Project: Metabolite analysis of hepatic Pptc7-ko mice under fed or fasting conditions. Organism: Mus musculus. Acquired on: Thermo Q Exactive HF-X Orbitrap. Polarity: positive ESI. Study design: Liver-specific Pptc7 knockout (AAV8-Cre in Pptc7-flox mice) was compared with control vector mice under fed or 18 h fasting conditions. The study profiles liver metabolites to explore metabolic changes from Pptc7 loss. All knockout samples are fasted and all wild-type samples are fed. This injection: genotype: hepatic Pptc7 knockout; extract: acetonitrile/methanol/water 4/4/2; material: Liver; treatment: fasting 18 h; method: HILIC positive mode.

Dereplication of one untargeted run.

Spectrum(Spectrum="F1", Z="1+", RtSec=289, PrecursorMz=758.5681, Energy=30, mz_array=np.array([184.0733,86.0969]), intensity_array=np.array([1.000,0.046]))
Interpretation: [M+H]+ of PC 34:2, C42H80NO8P. Estimated probability 0.99.
Assigned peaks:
- 86.0969 C5H12N+
- 184.0733 C5H15NO4P+

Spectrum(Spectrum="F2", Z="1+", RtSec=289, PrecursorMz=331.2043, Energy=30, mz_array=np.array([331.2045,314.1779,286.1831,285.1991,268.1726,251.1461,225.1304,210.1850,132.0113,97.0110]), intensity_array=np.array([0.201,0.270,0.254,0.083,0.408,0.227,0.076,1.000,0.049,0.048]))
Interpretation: Ion formula C16H31N2O3S+; adduct and structure open. Class: Carboxylic acids and derivatives. Estimated probability 0.96.
Assigned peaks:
- 97.0110 C5H5S+
- 132.0113 C4H6NO2S+
- 210.1850 C13H24NO+
- 225.1304 C13H21OS+
- 251.1461 C15H23OS+
- 268.1726 C15H26NOS+
- 285.1991 C15H29N2OS+
- 286.1831 C15H28NO2S+
- 314.1779 C16H28NO3S+
- 331.2045 precursor

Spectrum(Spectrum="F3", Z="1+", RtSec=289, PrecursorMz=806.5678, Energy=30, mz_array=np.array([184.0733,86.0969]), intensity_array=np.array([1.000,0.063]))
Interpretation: [M+H]+ of PC 38:6, C46H80NO8P. Estimated probability 0.97.
Assigned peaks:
- 86.0969 C5H12N+
- 184.0733 C5H15NO4P+

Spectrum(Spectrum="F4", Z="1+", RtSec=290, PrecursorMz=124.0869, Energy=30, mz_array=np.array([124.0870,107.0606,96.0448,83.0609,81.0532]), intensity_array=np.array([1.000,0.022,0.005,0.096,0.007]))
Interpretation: Ion formula C6H10N3+; adduct and structure open. Estimated probability 1.00.
Assigned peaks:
- 83.0609 C4H7N2+
- 107.0606 C6H7N2+
- 124.0870 precursor

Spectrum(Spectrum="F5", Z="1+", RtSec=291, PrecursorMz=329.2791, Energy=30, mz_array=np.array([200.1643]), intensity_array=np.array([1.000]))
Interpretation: Ion formula C18H37N2O3+; adduct and structure open. Estimated probability 0.90.
Assigned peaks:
- 200.1643 C11H22NO2+

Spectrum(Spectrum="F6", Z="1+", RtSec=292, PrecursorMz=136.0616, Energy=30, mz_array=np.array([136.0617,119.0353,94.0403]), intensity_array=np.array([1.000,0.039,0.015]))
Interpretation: Ion formula C5H6N5+; adduct and structure open. May be an in-source fragment. Estimated probability 1.00.
Assigned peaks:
- 94.0403 C4H4N3+
- 119.0353 C5H3N4+
- 136.0617 precursor

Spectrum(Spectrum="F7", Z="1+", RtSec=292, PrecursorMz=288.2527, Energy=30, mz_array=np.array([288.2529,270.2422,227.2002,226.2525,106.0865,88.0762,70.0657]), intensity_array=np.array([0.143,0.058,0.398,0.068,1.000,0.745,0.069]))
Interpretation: Neutral formula C16H33NO3 ([M+H]+); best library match Lauryl diethanolamide, SMILES CCCCCCCCCCCC(=O)N(CCO)CCO. Chain isomers are possible. Belongs to Lipids and lipid-like molecules / Fatty Acyls.
Assigned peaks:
- 70.0657 C4H8N+
- 88.0762 C4H10NO+
- 106.0865 C4H12NO2+
- 227.2002 C14H27O2+
- 270.2422 C16H32NO2+
- 288.2529 precursor

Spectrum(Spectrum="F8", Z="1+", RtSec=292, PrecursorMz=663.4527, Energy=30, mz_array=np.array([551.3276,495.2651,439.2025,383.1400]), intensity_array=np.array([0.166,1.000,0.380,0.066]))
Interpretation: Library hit: Tris(2,4-di-tert-butylphenyl)phosphate; C42H63O4P; [M+H]+; CC(C)(C)c1ccc(OP(=O)(Oc2ccc(C(C)(C)C)cc2C(C)(C)C)Oc2ccc(C(C)(C)C)cc2C(C)(C)C)c(C(C)(C)C)c1.
Assigned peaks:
- 383.1400 C22H24O4P+
- 439.2025 C26H32O4P+
- 495.2651 C30H40O4P+
- 551.3276 C34H48O4P+

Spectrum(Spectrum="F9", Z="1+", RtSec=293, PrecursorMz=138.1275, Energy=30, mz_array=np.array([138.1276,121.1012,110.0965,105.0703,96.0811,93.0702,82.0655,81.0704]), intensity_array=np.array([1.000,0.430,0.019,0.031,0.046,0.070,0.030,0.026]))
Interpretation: Ion formula C9H16N+; adduct and structure open. Estimated probability 1.00.
Assigned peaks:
- 81.0704 C6H9+
- 82.0655 C5H8N+
- 93.0702 C7H9+
- 96.0811 C6H10N+
- 110.0965 C7H12N+
- 121.1012 C9H13+
- 138.1276 precursor

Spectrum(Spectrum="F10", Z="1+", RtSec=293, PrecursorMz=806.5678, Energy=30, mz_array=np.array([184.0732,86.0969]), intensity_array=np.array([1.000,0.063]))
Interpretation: [M+H]+ of PC 38:6, C46H80NO8P. Estimated probability 0.97.
Assigned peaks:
- 86.0969 C5H12N+
- 184.0732 C5H15NO4P+

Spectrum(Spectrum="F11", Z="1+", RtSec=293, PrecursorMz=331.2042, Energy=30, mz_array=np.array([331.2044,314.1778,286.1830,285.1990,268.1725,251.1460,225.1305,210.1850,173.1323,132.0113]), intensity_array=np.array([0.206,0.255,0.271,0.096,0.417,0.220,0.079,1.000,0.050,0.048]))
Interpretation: Ion formula C16H31N2O3S+; adduct and structure open. Class: Carboxylic acids and derivatives. Estimated probability 0.96.
Assigned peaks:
- 132.0113 C4H6NO2S+
- 173.1323 C13H17+
- 210.1850 C13H24NO+
- 225.1305 C13H21OS+
- 251.1460 C15H23OS+
- 268.1725 C15H26NOS+
- 285.1990 C15H29N2OS+
- 286.1830 C15H28NO2S+
- 314.1778 C16H28NO3S+
- 331.2044 precursor

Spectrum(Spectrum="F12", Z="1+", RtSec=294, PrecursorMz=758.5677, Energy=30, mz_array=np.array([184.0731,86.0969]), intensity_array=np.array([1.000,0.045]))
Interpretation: [M+H]+ of PC 34:2, C42H80NO8P. Estimated probability 0.99.
Assigned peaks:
- 86.0969 C5H12N+
- 184.0731 C5H15NO4P+

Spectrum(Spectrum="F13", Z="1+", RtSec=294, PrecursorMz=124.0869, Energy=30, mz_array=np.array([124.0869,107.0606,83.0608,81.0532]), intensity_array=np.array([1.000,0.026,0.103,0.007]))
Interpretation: Ion formula C6H10N3+; adduct and structure open. Estimated probability 1.00.
Assigned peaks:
- 83.0608 C4H7N2+
- 107.0606 C6H7N2+
- 124.0869 precursor

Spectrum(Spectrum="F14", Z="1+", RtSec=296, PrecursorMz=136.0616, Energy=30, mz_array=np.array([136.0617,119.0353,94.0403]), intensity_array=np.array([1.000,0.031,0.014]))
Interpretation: Ion formula C5H6N5+; adduct and structure open. May be an in-source fragment. Estimated probability 1.00.
Assigned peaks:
- 94.0403 C4H4N3+
- 119.0353 C5H3N4+
- 136.0617 precursor

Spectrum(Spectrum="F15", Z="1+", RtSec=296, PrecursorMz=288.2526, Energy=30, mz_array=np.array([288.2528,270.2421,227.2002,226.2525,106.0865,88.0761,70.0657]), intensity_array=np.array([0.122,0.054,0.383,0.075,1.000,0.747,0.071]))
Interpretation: C16H33NO3, seen as [M+H]+. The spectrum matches Lauryl diethanolamide, C(CCCC)CCCCCCC(=O)N(CCO)CCO (MSI level 2). Chain, branch and double-bond positions are not determined. (Lipids and lipid-like molecules / Fatty Acyls).
Assigned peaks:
- 70.0657 C4H8N+
- 88.0761 C4H10NO+
- 106.0865 C4H12NO2+
- 227.2002 C14H27O2+
- 270.2421 C16H32NO2+
- 288.2528 precursor

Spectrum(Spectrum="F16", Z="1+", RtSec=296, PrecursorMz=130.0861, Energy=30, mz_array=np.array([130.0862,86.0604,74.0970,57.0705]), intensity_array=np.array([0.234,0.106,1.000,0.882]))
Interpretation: Likely formula C6H11NO2 ([M+H]+, ion C6H12NO2+). Estimated probability 0.94.
Chance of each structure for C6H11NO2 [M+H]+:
- Pipecolic acid, O=C(O)C1CCCCN1: 0.21
- N-(2-methylpropyl)-2-oxoacetamide, CC(C)CNC(=O)C=O: 0.04
- other: 0.75
Assigned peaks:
- 57.0705 C4H9+
- 74.0970 C4H12N+
- 86.0604 C4H8NO+
- 130.0862 precursor

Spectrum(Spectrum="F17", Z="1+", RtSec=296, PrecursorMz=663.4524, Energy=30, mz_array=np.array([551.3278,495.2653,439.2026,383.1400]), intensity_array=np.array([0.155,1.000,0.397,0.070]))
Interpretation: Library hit: Tris(2,4-di-tert-butylphenyl)phosphate; C42H63O4P; [M+H]+; CC(C)(C)c1ccc(OP(=O)(Oc2ccc(C(C)(C)C)cc2C(C)(C)C)Oc2ccc(C(C)(C)C)cc2C(C)(C)C)c(C(C)(C)C)c1. A positional isomer or stereoisomer could give the same spectrum. Compound class: Organic phosphoric acids and derivatives.
Assigned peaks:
- 383.1400 C22H24O4P+
- 439.2026 C26H32O4P+
- 495.2653 C30H40O4P+
- 551.3278 C34H48O4P+

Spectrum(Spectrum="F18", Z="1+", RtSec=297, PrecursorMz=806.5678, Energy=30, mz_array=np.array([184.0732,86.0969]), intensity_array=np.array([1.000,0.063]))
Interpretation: [M+H]+ of PC 38:6, C46H80NO8P. Estimated probability 0.97.
Assigned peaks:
- 86.0969 C5H12N+
- 184.0732 C5H15NO4P+

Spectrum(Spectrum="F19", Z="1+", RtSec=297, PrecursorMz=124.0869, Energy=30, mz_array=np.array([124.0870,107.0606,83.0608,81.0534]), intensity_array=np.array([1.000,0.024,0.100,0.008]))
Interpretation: Ion formula C6H10N3+; adduct and structure open. Estimated probability 1.00.
Assigned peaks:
- 83.0608 C4H7N2+
- 107.0606 C6H7N2+
- 124.0870 precursor

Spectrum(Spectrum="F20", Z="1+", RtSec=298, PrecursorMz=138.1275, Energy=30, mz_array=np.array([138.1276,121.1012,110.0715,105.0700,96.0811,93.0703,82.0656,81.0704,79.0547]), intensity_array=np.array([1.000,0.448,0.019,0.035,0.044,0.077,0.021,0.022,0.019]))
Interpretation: Ion formula C9H16N+; adduct and structure open. Estimated probability 1.00.
Assigned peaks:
- 79.0547 C6H7+
- 81.0704 C6H9+
- 82.0656 C5H8N+
- 93.0703 C7H9+
- 96.0811 C6H10N+
- 121.1012 C9H13+
- 138.1276 precursor

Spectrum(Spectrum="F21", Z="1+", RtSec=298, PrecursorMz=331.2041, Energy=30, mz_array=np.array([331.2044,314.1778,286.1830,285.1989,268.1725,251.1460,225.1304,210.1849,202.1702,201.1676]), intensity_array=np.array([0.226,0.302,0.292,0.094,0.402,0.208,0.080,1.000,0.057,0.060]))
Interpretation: Ion formula C16H31N2O3S+; adduct and structure open. Class: Carboxylic acids and derivatives. Estimated probability 0.96.
Assigned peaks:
- 201.1676 C12H25S+
- 210.1849 C13H24NO+
- 225.1304 C13H21OS+
- 251.1460 C15H23OS+
- 268.1725 C15H26NOS+
- 285.1989 C15H29N2OS+
- 286.1830 C15H28NO2S+
- 314.1778 C16H28NO3S+
- 331.2044 precursor

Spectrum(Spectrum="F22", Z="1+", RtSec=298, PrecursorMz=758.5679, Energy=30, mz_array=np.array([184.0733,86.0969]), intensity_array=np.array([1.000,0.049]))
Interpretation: [M+H]+ of PC 34:2, C42H80NO8P. Estimated probability 0.99.
Assigned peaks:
- 86.0969 C5H12N+
- 184.0733 C5H15NO4P+

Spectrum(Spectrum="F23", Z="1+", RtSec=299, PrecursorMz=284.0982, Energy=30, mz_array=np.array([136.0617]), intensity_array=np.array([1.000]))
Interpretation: Likely formula C10H13N5O5 ([M+H]+, ion C10H14N5O5+). Class: Purine nucleosides. Estimated probability 0.99.
Assigned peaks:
- 136.0617 C5H6N5+

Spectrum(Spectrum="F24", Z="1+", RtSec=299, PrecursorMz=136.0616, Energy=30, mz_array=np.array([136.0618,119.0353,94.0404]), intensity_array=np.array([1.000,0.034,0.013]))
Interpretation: Ion formula C5H6N5+; adduct and structure open. May be an in-source fragment. Estimated probability 1.00.
Assigned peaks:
- 94.0404 C4H4N3+
- 119.0353 C5H3N4+
- 136.0618 precursor

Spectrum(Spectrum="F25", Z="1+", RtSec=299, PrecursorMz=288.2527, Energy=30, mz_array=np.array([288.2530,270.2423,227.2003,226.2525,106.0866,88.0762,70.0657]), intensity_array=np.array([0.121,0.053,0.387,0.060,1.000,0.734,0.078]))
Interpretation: [M+H]+, C16H33NO3, O=C(CCCCCCCCCCC)N(CCO)CCO, Lauryl diethanolamide [level 2] Chain isomers are possible. (Lipids and lipid-like molecules > Fatty Acyls).
Assigned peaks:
- 70.0657 C4H8N+
- 88.0762 C4H10NO+
- 106.0866 C4H12NO2+
- 227.2003 C14H27O2+
- 270.2423 C16H32NO2+
- 288.2530 precursor

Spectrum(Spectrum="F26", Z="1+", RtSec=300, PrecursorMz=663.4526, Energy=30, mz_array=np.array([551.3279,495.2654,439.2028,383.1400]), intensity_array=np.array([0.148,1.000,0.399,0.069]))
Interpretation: Neutral formula C42H63O4P ([M+H]+); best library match Tris(2,4-di-tert-butylphenyl)phosphate, SMILES CC(C)(C)c1ccc(OP(=O)(Oc2ccc(C(C)(C)C)cc2C(C)(C)C)Oc2ccc(C(C)(C)C)cc2C(C)(C)C)c(C(C)(C)C)c1.
Assigned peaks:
- 383.1400 C22H24O4P+
- 439.2028 C26H32O4P+
- 495.2654 C30H40O4P+
- 551.3279 C34H48O4P+

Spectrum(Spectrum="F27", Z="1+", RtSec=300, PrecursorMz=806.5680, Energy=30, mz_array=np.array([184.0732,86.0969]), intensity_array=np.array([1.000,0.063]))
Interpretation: [M+H]+ of PC 38:6, C46H80NO8P. Estimated probability 0.97.
Assigned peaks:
- 86.0969 C5H12N+
- 184.0732 C5H15NO4P+

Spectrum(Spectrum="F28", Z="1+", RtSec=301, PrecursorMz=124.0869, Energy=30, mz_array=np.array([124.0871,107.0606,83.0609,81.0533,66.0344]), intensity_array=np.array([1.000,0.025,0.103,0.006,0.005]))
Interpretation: Ion formula C6H10N3+; adduct and structure open. Estimated probability 0.99.
Assigned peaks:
- 66.0344 C4H4N+
- 83.0609 C4H7N2+
- 107.0606 C6H7N2+
- 124.0871 precursor

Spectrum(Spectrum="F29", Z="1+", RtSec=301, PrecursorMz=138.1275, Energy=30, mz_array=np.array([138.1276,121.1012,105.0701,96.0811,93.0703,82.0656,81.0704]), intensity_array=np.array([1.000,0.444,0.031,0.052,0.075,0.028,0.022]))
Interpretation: Ion formula C9H16N+; adduct and structure open. Estimated probability 1.00.
Assigned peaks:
- 81.0704 C6H9+
- 82.0656 C5H8N+
- 93.0703 C7H9+
- 96.0811 C6H10N+
- 121.1012 C9H13+
- 138.1276 precursor

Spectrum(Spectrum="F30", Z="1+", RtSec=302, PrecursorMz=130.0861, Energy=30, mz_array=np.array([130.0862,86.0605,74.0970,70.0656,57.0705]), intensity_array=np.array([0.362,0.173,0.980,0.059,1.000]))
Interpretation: Likely formula C6H11NO2 ([M+H]+, ion C6H12NO2+). Estimated probability 0.93.
Chance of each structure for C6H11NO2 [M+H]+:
- Pipecolic acid, O=C(O)C1CCCCN1: 0.20
- N-(2-methylpropyl)-2-oxoacetamide, CC(C)CNC(=O)C=O: 0.04
- other: 0.76
Assigned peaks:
- 57.0705 C4H9+
- 70.0656 C4H8N+
- 74.0970 C4H12N+
- 86.0605 C4H8NO+
- 130.0862 precursor

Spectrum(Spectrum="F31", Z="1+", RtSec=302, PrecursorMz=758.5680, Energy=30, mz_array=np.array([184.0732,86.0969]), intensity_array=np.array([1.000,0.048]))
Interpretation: [M+H]+ of PC 34:2, C42H80NO8P. Estimated probability 0.99.
Assigned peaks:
- 86.0969 C5H12N+
- 184.0732 C5H15NO4P+

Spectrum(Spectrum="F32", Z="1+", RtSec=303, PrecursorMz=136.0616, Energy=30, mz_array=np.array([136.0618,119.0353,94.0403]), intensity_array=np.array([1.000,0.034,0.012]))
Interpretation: Ion formula C5H6N5+; adduct and structure open. May be an in-source fragment. Estimated probability 1.00.
Assigned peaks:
- 94.0403 C4H4N3+
- 119.0353 C5H3N4+
- 136.0618 precursor

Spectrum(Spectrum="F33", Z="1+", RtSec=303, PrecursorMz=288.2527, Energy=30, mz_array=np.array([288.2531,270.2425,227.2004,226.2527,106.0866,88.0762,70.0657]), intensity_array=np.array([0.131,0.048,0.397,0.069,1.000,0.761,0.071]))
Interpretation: [M+H]+ of Lauryl diethanolamide (C16H33NO3); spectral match. CCCCCCCCCCCC(=O)N(CCO)CCO Chain, branch and double-bond positions are not determined.
Assigned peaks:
- 70.0657 C4H8N+
- 88.0762 C4H10NO+
- 106.0866 C4H12NO2+
- 227.2004 C14H27O2+
- 270.2425 C16H32NO2+
- 288.2531 precursor

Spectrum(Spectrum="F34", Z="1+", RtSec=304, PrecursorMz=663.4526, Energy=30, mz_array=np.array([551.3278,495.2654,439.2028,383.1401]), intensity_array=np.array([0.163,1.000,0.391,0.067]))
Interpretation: Putatively Tris(2,4-di-tert-butylphenyl)phosphate (C42H63O4P, [M+H]+): CC(C)(C)c1ccc(OP(=O)(Oc2ccc(C(C)(C)C)cc2C(C)(C)C)Oc2ccc(C(C)(C)C)cc2C(C)(C)C)c(C(C)(C)C)c1. Compound class: Organic acids and derivatives > Organic phosphoric acids and derivatives.
Assigned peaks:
- 383.1401 C22H24O4P+
- 439.2028 C26H32O4P+
- 495.2654 C30H40O4P+
- 551.3278 C34H48O4P+

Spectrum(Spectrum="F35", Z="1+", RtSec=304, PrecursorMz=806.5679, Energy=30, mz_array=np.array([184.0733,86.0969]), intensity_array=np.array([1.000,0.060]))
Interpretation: [M+H]+ of PC 38:6, C46H80NO8P. Estimated probability 0.97.
Assigned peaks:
- 86.0969 C5H12N+
- 184.0733 C5H15NO4P+

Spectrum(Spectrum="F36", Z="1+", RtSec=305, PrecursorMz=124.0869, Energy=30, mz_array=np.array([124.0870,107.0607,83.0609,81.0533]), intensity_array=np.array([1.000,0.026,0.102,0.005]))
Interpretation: Ion formula C6H10N3+; adduct and structure open. Estimated probability 1.00.
Assigned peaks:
- 83.0609 C4H7N2+
- 107.0607 C6H7N2+
- 124.0870 precursor

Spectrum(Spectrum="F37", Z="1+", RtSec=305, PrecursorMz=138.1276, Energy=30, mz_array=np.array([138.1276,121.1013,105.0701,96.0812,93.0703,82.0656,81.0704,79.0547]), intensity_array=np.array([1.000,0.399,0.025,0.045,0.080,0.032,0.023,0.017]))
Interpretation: Ion formula C9H16N+; adduct and structure open. Estimated probability 1.00.
Assigned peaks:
- 79.0547 C6H7+
- 81.0704 C6H9+
- 82.0656 C5H8N+
- 93.0703 C7H9+
- 96.0812 C6H10N+
- 121.1013 C9H13+
- 138.1276 precursor

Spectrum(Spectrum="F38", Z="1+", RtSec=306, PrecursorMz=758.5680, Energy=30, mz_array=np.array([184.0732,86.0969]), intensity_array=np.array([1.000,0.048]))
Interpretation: [M+H]+ of PC 34:2, C42H80NO8P. Estimated probability 0.99.
Assigned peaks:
- 86.0969 C5H12N+
- 184.0732 C5H15NO4P+
